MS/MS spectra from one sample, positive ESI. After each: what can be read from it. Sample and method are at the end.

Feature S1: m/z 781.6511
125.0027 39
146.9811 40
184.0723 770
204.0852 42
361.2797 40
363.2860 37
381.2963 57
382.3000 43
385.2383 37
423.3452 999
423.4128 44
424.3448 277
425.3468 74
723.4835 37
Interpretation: No confident match or formula. RT 8.4 min.

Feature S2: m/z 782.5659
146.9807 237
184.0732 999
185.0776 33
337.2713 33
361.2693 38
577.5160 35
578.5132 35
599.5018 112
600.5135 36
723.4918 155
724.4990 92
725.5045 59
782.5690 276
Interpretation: The ion is C42H82NNaO8P+. Likely class: Glycerophospholipids. RT 8.8 min.
Assigned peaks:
782.5690 C42H82NNaO8P+ (precursor)
725.5045 C39H75NaO8P+ (C3H7N lost)
723.4918 C39H73NaO8P+ (C3H9N lost)
146.9807 C2H5NaO4P+

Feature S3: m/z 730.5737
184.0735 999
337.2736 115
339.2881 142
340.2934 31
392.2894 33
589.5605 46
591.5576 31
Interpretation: The ion is C41H81NO7P+. Likely class: Glycerophospholipids. RT 8.8 min.
Assigned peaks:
339.2881 C21H39O3+
337.2736 C21H37O3+
184.0735 C5H15NO4P+

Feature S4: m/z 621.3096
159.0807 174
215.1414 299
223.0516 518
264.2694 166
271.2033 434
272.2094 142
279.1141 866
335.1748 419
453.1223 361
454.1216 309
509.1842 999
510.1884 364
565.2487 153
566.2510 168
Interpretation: C33H51O7P2+; most likely C33H50O7P2 as [M+H]+. No structure assigned. RT 9.0 min.
Assigned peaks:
565.2487 C29H43O7P2+ (C4H8 lost)
509.1842 C25H35O7P2+ (C8H16 lost)
453.1223 C21H27O7P2+ (C12H24 lost)
279.1141 C15H20O3P+
223.0516 C11H12O3P+
215.1414 C15H19O+
159.0807 C11H11O+

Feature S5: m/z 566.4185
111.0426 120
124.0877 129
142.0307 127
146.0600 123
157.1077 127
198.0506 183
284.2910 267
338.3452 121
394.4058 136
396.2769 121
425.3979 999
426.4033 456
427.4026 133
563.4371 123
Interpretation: Fragments are those of a lysophosphatidylethanolamine. Mass fits LPE 24:0, C29H60NO7P, as [M+H]+. RT 9.2 min.
Assigned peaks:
425.3979 C27H53O3+ (C2H8NO4P lost)
394.4058 C26H52NO+ (C3H9O6P lost)
146.0600 C9H8NO+

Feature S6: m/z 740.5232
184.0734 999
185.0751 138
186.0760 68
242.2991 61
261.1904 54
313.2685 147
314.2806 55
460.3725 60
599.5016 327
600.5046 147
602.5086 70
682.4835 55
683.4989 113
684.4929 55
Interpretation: The ion is C41H75NO8P+. Likely class: Glycerophospholipids. RT 9.2 min.
Assigned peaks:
684.4929 C38H71NO7P+ (C3H4O lost)
683.4989 C39H72O7P+ (C2H3NO lost)
682.4835 C38H69NO7P+ (C3H6O lost)
599.5016 C39H67O4+ (C2H8NO4P lost)
184.0734 C5H15NO4P+

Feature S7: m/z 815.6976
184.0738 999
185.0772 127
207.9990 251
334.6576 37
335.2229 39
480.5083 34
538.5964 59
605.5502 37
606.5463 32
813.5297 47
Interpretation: sphingomyelin; SM 42:1;O2; C47H95N2O6P; [M+H]+. RT 9.9 min.
Assigned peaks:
207.9990 C5H7NO6P+
184.0738 C5H15NO4P+

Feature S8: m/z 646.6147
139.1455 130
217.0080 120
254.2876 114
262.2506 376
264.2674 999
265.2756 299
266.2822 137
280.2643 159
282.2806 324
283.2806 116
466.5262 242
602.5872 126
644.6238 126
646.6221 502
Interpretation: Fragments are those of a ceramide. Mass fits Cer 42:3;O2, C42H79NO3, as [M+H]+. RT 10.3 min.
Assigned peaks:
602.5872 C40H76NO2+ (C2H4O lost)
282.2806 C18H36NO+
280.2643 C18H34NO+
266.2822 C18H36N+
264.2674 C18H34N+

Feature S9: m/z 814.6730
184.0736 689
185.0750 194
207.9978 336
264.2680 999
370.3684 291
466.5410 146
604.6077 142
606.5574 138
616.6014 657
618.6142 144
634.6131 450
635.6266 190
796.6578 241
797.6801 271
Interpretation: The ion is best explained as C47H93NO7P+. RT 10.8 min.
Assigned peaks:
796.6578 C47H91NO6P+ (H2O lost)
634.6131 C41H80NO3+ (C6H13O4P lost)
618.6142 C41H80NO2+ (C6H13O5P lost)
616.6014 C41H78NO2+ (C6H15O5P lost)
606.5574 C35H77NO4P+
370.3684 C23H48NO2+
264.2680 C18H34N+
184.0736 C5H15NO4P+

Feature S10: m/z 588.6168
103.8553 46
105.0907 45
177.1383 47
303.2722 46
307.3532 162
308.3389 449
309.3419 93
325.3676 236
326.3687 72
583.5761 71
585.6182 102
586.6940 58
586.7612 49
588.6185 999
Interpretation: No confident match or formula. RT 12.1 min.

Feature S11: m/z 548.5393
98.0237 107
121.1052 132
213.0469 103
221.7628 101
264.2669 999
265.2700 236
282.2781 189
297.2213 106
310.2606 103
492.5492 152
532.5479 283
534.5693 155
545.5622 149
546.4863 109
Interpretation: ceramide; Cer 18:1;O2/18:0; C36H71NO3; [M+H-H2O]+. Double-bond positions are not determined. RT 12.1 min.
Assigned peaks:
492.5492 C34H70N+ (C2O2 lost)
282.2781 C18H36NO+
264.2669 C18H34N+
98.0237 C4H4NO2+

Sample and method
Source given for the study: Pseudomonas aeruginosa group
Mass spectrometer: maXis
Study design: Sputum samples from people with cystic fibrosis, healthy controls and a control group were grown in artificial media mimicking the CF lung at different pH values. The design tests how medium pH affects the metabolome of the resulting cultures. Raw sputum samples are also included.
Health: cystic fibrosis
Material: sputum culture in artificial CF medium
Setting: pH 6
Study: WinCF pH Experiments
Accession: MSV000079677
